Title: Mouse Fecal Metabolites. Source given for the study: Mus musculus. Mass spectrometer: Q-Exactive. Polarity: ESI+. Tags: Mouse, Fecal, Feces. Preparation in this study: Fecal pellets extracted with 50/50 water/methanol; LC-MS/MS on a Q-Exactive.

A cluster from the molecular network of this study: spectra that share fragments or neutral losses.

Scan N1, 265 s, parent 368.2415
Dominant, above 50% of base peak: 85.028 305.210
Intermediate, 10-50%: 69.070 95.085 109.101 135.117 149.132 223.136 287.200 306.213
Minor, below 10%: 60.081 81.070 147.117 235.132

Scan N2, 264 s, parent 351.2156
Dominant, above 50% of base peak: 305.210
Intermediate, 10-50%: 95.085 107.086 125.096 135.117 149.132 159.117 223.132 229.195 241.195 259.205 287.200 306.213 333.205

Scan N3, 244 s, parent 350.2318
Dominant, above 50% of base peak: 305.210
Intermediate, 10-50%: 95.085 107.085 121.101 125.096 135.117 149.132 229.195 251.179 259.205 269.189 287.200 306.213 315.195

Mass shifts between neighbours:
N1 - N3: 18.010 (+H2O)
N2 - N3: 0.984 (+O -HN)

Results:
N1: Level 3: CAR 13:3;O | C20H33NO5 | [M+H]+. Only the carbons, unsaturation and extra oxygens of the chain are known.
N3: Ion C20H32NO4+, likely [M+NH4]+ of C20H28O4; structure open.
N2: Ion C20H31O5+, likely [M+H]+ of C20H30O5; structure open.
